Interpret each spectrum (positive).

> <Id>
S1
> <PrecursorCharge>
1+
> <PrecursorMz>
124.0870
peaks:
55.053 / 12 = C4H7+; 83.060 / 111 = C4H7N2+; 84.044 / 9; 84.056 / 24 = C3H6N3+; 85.076 / 10 = C4H9N2+; 107.061 / 34 = C6H7N2+;
108.055 / 18 = C5H6N3+; 108.064 / 16; 109.075 / 14; 124.087 / 999 = C6H10N3+ precursor
Annotation: The ion is C6H10N3+. tR 568 s.

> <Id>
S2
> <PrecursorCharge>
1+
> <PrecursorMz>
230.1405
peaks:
66.034 / 372 = C4H4N+; 107.060 / 663 = C6H7N2+; 124.087 / 600 = C6H10N3+; 131.060 / 206 = C8H7N2+; 148.087 / 579 = C8H10N3+; 149.085 / 297;
172.086 / 356 = C10H10N3+; 173.092 / 187; 189.113 / 999 = C10H13N4+; 213.113 / 344 = C12H13N4+
Annotation: Ion formula probably C12H16N5+. tR 597 s.

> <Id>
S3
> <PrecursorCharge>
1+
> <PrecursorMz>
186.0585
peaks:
92.050 / 99 = C6H6N+; 93.057 / 882 = C6H7N+•; 94.060 / 89; 106.065 / 999 = C7H8N+; 107.068 / 122; 150.037 / 83 = C8H8NS+;
168.049 / 47
Annotation: C8H12NO2S+; most likely C8H11NO2S as [M+H]+. No structure assigned. tR 594 s.

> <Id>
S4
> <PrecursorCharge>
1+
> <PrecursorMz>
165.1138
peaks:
59.059 / 75 = C2H7N2+; 83.060 / 95 = C4H7N2+; 107.060 / 872 = C6H7N2+; 108.063 / 134; 124.087 / 505 = C6H10N3+; 125.082 / 66 = C5H9N4+;
126.077 / 70; 148.087 / 999 = C8H10N3+; 149.087 / 98; 165.114 / 826 = C8H13N4+ precursor
Annotation: The ion is C8H13N4+. tR 568 s.

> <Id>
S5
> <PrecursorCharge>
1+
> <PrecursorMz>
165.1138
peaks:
66.034 / 999 = C4H4N+; 67.029 / 199 = C3H3N2+; 80.050 / 127 = C5H6N+; 83.060 / 198 = C4H7N2+; 95.060 / 68 = C5H7N2+; 96.067 / 101;
107.060 / 612 = C6H7N2+; 123.079 / 160 = C6H9N3+•; 123.090 / 97; 124.087 / 320 = C6H10N3+
Annotation: The ion is C8H13N4+. tR 540 s.

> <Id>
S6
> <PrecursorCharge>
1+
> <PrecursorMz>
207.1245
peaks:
59.060 / 144 = C2H7N2+; 79.054 / 76 = C6H7+; 83.061 / 601 = C4H7N2+; 84.063 / 89; 107.059 / 288 = C6H7N2+; 109.076 / 74 = C6H9N2+;
123.079 / 139; 124.087 / 999 = C6H10N3+; 148.087 / 518 = C8H10N3+; 165.112 / 131
Annotation: The ion is C10H15N4O+. tR 559 s.

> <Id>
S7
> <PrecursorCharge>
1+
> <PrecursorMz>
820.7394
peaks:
521.454 / 79 = C33H61O4+; 523.471 / 88 = C33H63O4+; 524.473 / 27; 547.472 / 201 = C35H63O4+; 548.473 / 78; 549.487 / 272 = C35H65O4+;
550.489 / 105; 575.503 / 120 = C37H67O4+; 576.509 / 48 = C37H68O4+•; 820.738 / 999 = C51H98NO6+ precursor
Annotation: [M+NH4]+ of TG 48:2, C51H94O6 (rule-based lipid annotation). tR 601 s.

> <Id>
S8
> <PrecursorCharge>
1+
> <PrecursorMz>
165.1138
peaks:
66.034 / 91 = C4H4N+; 83.061 / 96 = C4H7N2+; 107.060 / 730 = C6H7N2+; 108.062 / 127; 124.087 / 434 = C6H10N3+; 125.077 / 98;
126.078 / 80; 148.087 / 999 = C8H10N3+; 149.088 / 189; 165.114 / 843 = C8H13N4+ precursor
Annotation: The ion is C8H13N4+. tR 540 s.

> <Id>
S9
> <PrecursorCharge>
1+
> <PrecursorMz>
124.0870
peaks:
55.053 / 16; 59.060 / 13 = C2H7N2+; 83.060 / 118 = C4H7N2+; 84.044 / 20; 84.056 / 59 = C3H6N3+; 84.089 / 13;
96.043 / 18; 107.061 / 31 = C6H7N2+; 108.055 / 44 = C5H6N3+; 124.087 / 999 = C6H10N3+ precursor
Annotation: The ion is C6H10N3+. tR 540 s.

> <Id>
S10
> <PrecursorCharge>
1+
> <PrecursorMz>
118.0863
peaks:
58.066 / 82 = C3H8N+; 59.049 / 326 = C3H7O+; 59.072 / 119; 60.044 / 34 = C2H6NO+; 61.064 / 113 = C3H9O+; 94.039 / 27;
118.086 / 999 = C5H12NO2+ precursor
Annotation: The ion is C5H12NO2+. tR 589 s.
Ranked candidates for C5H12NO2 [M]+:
  methoxycarbonyl(trimethyl)azanium, COC(=O)[N+](C)(C)C (26%)
  C[N+](C)(C)COC=O (in silico) (4%)
  none of these (70%)

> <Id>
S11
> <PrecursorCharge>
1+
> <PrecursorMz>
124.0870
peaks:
55.054 / 215 = C4H7+; 56.049 / 264 = C3H6N+; 66.034 / 999 = C4H4N+; 67.029 / 600 = C3H3N2+; 80.050 / 175 = C5H6N+; 81.044 / 142 = C4H5N2+;
83.060 / 640 = C4H7N2+; 84.064 / 139; 107.058 / 162; 108.055 / 151 = C5H6N3+
Annotation: The ion is C6H10N3+. Class: Diazines. tR 600 s.

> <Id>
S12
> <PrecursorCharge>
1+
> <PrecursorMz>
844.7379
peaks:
95.084 / 173; 263.235 / 127; 547.471 / 999 = C35H63O4+; 548.475 / 403; 572.475 / 202; 573.486 / 659 = C37H65O4+;
574.487 / 394; 575.498 / 197; 599.496 / 245; 600.505 / 178
Annotation: Lipid: TG 50:4 (C53H94O6, [M+NH4]+). Only the total of carbons and double bonds is known. tR 579 s.

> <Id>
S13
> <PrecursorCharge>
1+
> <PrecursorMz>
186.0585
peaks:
93.057 / 999 = C6H7N+•; 94.061 / 106; 106.065 / 886 = C7H8N+; 107.069 / 89; 150.036 / 66 = C8H8NS+; 168.047 / 61 = C8H10NOS+
Annotation: C8H12NO2S+; most likely C8H11NO2S as [M+H]+. No structure assigned. Class: Pyridines and derivatives. tR 596 s.

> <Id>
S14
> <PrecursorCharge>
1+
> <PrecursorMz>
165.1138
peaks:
83.060 / 86 = C4H7N2+; 107.060 / 841 = C6H7N2+; 108.063 / 96; 123.079 / 58; 124.087 / 535 = C6H10N3+; 125.088 / 113;
126.078 / 91; 148.087 / 999 = C8H10N3+; 149.086 / 170; 165.113 / 951 = C8H13N4+ precursor
Annotation: The ion is C8H13N4+. tR 570 s.

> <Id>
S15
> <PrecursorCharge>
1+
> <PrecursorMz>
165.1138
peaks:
59.059 / 85 = C2H7N2+; 83.060 / 87 = C4H7N2+; 107.060 / 789 = C6H7N2+; 109.075 / 64 = C6H9N2+; 124.087 / 556 = C6H10N3+; 125.086 / 95;
148.087 / 810 = C8H10N3+; 149.089 / 217; 150.087 / 79; 165.113 / 999 = C8H13N4+ precursor
Annotation: The ion is C8H13N4+. tR 602 s.

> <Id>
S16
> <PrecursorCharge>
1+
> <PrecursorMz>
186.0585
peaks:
67.041 / 8; 93.057 / 39 = C6H7N+•; 106.064 / 120 = C7H8N+; 144.057 / 7; 150.037 / 11 = C8H8NS+; 168.049 / 53;
186.058 / 999 = C8H12NO2S+ precursor
Annotation: C8H12NO2S+; most likely C8H11NO2S as [M+H]+. No structure assigned. tR 596 s.

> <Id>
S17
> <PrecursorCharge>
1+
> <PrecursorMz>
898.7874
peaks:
95.086 / 16 = C7H11+; 263.236 / 18 = C18H31O+; 599.503 / 138 = C39H67O4+; 600.509 / 61; 601.518 / 236 = C39H69O4+; 602.522 / 115;
603.526 / 24; 881.760 / 43 = C57H101O6+; 882.764 / 51 = C57H102O6+•; 898.786 / 999 = C57H104NO6+ precursor
Annotation: [M+NH4]+ of TG 54:5, C57H100O6 (rule-based lipid annotation). tR 610 s.

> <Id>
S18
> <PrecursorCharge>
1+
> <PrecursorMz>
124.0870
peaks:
57.068 / 19; 59.059 / 28; 66.034 / 33 = C4H4N+; 83.060 / 152 = C4H7N2+; 83.085 / 15; 84.084 / 24;
85.101 / 16; 107.060 / 35 = C6H7N2+; 108.055 / 18 = C5H6N3+; 124.087 / 999 = C6H10N3+ precursor
Annotation: The ion is C6H10N3+. tR 604 s.

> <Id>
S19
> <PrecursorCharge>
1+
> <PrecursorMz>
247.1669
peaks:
95.059 / 45 = C5H7N2+; 113.069 / 42; 124.087 / 999 = C6H10N3+; 125.070 / 80; 125.084 / 52; 165.113 / 80 = C8H13N4+;
189.114 / 75 = C10H13N4+; 190.105 / 53; 206.143 / 55; 207.124 / 302
Annotation: The ion is C12H19N6+. Another ion of the same compound would help confirm this. tR 597 s.

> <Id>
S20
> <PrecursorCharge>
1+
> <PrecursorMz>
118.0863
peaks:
58.065 / 64 = C3H8N+; 59.049 / 412 = C3H7O+; 59.073 / 170; 60.044 / 45 = C2H6NO+; 61.039 / 27; 61.064 / 202 = C3H9O+;
91.053 / 17; 93.045 / 43; 118.086 / 999 = C5H12NO2+ precursor
Annotation: The ion is C5H12NO2+. tR 587 s.
Ranked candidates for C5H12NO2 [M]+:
  methoxycarbonyl(trimethyl)azanium, COC(=O)[N+](C)(C)C (25%)
  C[N+](C)(C)COC=O (in silico) (4%)
  none of these (71%)

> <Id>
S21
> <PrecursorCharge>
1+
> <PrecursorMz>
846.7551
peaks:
81.069 / 117 = C6H9+; 95.086 / 113 = C7H11+; 547.471 / 378 = C35H63O4+; 548.474 / 199; 549.487 / 673 = C35H65O4+; 550.490 / 341;
573.486 / 608 = C37H65O4+; 574.490 / 288; 575.502 / 999 = C37H67O4+; 576.505 / 527
Annotation: Lipid: TG 50:3 (C53H96O6, [M+NH4]+). tR 603 s.

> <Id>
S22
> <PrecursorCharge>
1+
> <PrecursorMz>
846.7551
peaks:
547.472 / 74 = C35H63O4+; 548.477 / 38 = C35H64O4+•; 549.487 / 151 = C35H65O4+; 550.490 / 42; 573.488 / 94 = C37H65O4+; 574.490 / 63;
575.503 / 257 = C37H67O4+; 576.507 / 115; 829.724 / 39 = C53H97O6+; 846.754 / 999 = C53H100NO6+ precursor
Annotation: Lipid: TG 50:3 (C53H96O6, [M+NH4]+). Only the total of carbons and double bonds is known. tR 602 s.

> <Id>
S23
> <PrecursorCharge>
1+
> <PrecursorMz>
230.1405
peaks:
66.034 / 430 = C4H4N+; 107.060 / 791 = C6H7N2+; 124.087 / 913 = C6H10N3+; 131.061 / 444 = C8H7N2+; 132.067 / 197; 148.087 / 881 = C8H10N3+;
149.080 / 272; 172.086 / 539 = C10H10N3+; 189.113 / 999 = C10H13N4+; 213.113 / 314 = C12H13N4+
Annotation: The ion is C12H16N5+. Class: Diazines. tR 566 s.

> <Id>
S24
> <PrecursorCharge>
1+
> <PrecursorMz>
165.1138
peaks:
66.034 / 999 = C4H4N+; 67.029 / 138 = C3H3N2+; 80.049 / 105 = C5H6N+; 82.053 / 87; 83.059 / 146 = C4H7N2+; 96.068 / 193;
107.060 / 475 = C6H7N2+; 122.070 / 58 = C6H8N3+; 123.079 / 127 = C6H9N3+•; 124.087 / 481 = C6H10N3+
Annotation: The ion is C8H13N4+. tR 537 s.

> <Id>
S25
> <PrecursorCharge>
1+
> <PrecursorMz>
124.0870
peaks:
55.054 / 133 = C4H7+; 65.038 / 131 = C5H5+; 66.035 / 488 = C4H4N+; 67.029 / 999 = C3H3N2+; 81.057 / 142; 83.060 / 952 = C4H7N2+;
95.060 / 136 = C5H7N2+; 107.060 / 158 = C6H7N2+; 108.056 / 202 = C5H6N3+; 109.076 / 240
Annotation: The ion is C6H10N3+. Class: Diazines. tR 605 s.

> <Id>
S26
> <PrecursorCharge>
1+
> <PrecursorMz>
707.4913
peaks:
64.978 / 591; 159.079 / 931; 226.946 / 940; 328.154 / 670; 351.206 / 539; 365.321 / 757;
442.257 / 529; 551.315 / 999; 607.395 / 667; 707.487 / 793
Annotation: Unassigned. tR 546 s.

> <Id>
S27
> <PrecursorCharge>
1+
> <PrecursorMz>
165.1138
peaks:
66.033 / 67 = C4H4N+; 83.060 / 120 = C4H7N2+; 107.060 / 910 = C6H7N2+; 108.058 / 78; 123.079 / 75; 124.087 / 529 = C6H10N3+;
125.081 / 50; 148.086 / 999 = C8H10N3+; 149.085 / 190; 165.114 / 704 = C8H13N4+ precursor
Annotation: The ion is C8H13N4+. tR 537 s.

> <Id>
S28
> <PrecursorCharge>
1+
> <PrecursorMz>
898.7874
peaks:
67.054 / 68 = C5H7+; 81.070 / 96 = C6H9+; 95.085 / 64 = C7H11+; 123.116 / 78 = C9H15+; 263.236 / 67; 599.503 / 659 = C39H67O4+;
600.508 / 409; 601.519 / 999 = C39H69O4+; 602.522 / 427; 603.527 / 147
Annotation: Lipid: TG 54:5 (C57H100O6, [M+NH4]+). tR 612 s.

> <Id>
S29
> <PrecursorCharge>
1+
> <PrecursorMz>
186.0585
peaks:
83.061 / 6; 93.057 / 53 = C6H7N+•; 106.065 / 100 = C7H8N+; 107.069 / 19; 127.087 / 6; 150.037 / 21 = C8H8NS+;
160.088 / 6; 168.048 / 59 = C8H10NOS+; 169.047 / 5; 186.058 / 999 = C8H12NO2S+ precursor
Annotation: C8H12NO2S+; most likely C8H11NO2S as [M+H]+. No structure assigned. tR 594 s.

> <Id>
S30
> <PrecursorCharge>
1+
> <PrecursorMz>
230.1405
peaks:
80.050 / 273 = C5H6N+; 107.060 / 789 = C6H7N2+; 124.086 / 981 = C6H10N3+; 131.059 / 332 = C8H7N2+; 148.087 / 999 = C8H10N3+; 149.082 / 242 = C7H9N4+;
172.086 / 410; 189.114 / 921 = C10H13N4+; 213.113 / 533 = C12H13N4+; 230.141 / 177 = C12H16N5+ precursor
Annotation: The ion is C12H16N5+. tR 535 s.

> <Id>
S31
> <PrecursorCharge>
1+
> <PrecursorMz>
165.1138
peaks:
83.060 / 83 = C4H7N2+; 107.060 / 879 = C6H7N2+; 108.062 / 93; 124.087 / 475 = C6H10N3+; 125.072 / 96; 125.089 / 71;
126.077 / 82; 148.087 / 999 = C8H10N3+; 149.088 / 220; 165.114 / 727 = C8H13N4+ precursor
Annotation: The ion is C8H13N4+. tR 599 s.

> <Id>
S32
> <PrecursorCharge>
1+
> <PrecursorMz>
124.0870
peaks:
55.055 / 233 = C4H7+; 56.049 / 424 = C3H6N+; 59.060 / 157 = C2H7N2+; 66.033 / 489 = C4H4N+; 67.028 / 999 = C3H3N2+; 83.061 / 613 = C4H7N2+;
95.059 / 206 = C5H7N2+; 107.058 / 230; 109.075 / 384; 124.087 / 277 = C6H10N3+ precursor
Annotation: The ion is C6H10N3+. Class: Diazines. tR 540 s.

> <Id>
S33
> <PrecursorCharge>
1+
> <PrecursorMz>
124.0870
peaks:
55.054 / 14 = C4H7+; 59.059 / 21 = C2H7N2+; 83.050 / 19; 83.060 / 67 = C4H7N2+; 83.086 / 21; 84.064 / 21;
85.100 / 12; 107.061 / 72 = C6H7N2+; 108.064 / 16; 124.087 / 999 = C6H10N3+ precursor
Annotation: The ion is C6H10N3+. tR 571 s.

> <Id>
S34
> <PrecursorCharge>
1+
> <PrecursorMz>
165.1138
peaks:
66.034 / 999 = C4H4N+; 67.028 / 175 = C3H3N2+; 67.036 / 114; 80.050 / 198 = C5H6N+; 83.060 / 114 = C4H7N2+; 95.062 / 89;
96.068 / 77; 107.060 / 472 = C6H7N2+; 123.079 / 243 = C6H9N3+•; 124.086 / 484 = C6H10N3+
Annotation: The ion is C8H13N4+. tR 571 s.

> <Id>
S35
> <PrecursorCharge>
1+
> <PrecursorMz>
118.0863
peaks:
58.065 / 71 = C3H8N+; 59.049 / 353 = C3H7O+; 59.072 / 165; 61.064 / 114 = C3H9O+; 94.040 / 27; 118.086 / 999 = C5H12NO2+ precursor
Annotation: The ion is C5H12NO2+. tR 555 s.
Ranked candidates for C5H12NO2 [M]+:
  methoxycarbonyl(trimethyl)azanium, COC(=O)[N+](C)(C)C (25%)
  C[N+](C)(C)COC=O (in silico) (4%)
  none of these (71%)

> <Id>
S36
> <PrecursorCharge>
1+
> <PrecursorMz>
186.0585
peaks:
67.042 / 53; 93.057 / 999 = C6H7N+•; 94.061 / 105; 106.065 / 783 = C7H8N+; 107.070 / 133; 150.038 / 101;
168.047 / 57 = C8H10NOS+
Annotation: C8H12NO2S+; most likely C8H11NO2S as [M+H]+. No structure assigned. Class: Pyridines and derivatives. tR 535 s.

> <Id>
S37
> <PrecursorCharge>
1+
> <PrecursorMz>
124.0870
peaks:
53.038 / 186 = C4H5+; 66.034 / 409 = C4H4N+; 67.028 / 999 = C3H3N2+; 68.014 / 92; 70.064 / 95 = C4H8N+; 80.050 / 184 = C5H6N+;
81.044 / 125 = C4H5N2+; 83.060 / 507 = C4H7N2+; 95.059 / 117 = C5H7N2+; 109.077 / 179
Annotation: The ion is C6H10N3+. Class: Diazines. tR 538 s.

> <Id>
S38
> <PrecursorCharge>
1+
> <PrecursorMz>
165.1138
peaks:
66.034 / 999 = C4H4N+; 80.049 / 186 = C5H6N+; 83.060 / 231 = C4H7N2+; 96.068 / 122; 107.060 / 686 = C6H7N2+; 108.065 / 66;
122.070 / 62 = C6H8N3+; 123.079 / 169 = C6H9N3+•; 124.087 / 345 = C6H10N3+; 148.085 / 104
Annotation: The ion is C8H13N4+. tR 568 s.

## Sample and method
Sample origin: Mus musculus
Method: lipidomics CSH positive MS/MS
Material: gastric antrum isolated glands
Dataset: Metabolomics Workbench ST000354 - GNPS - Metabolite comparison of mouse gastric tissue and glands
Keywords: Metabolomics Workbench, ST000354
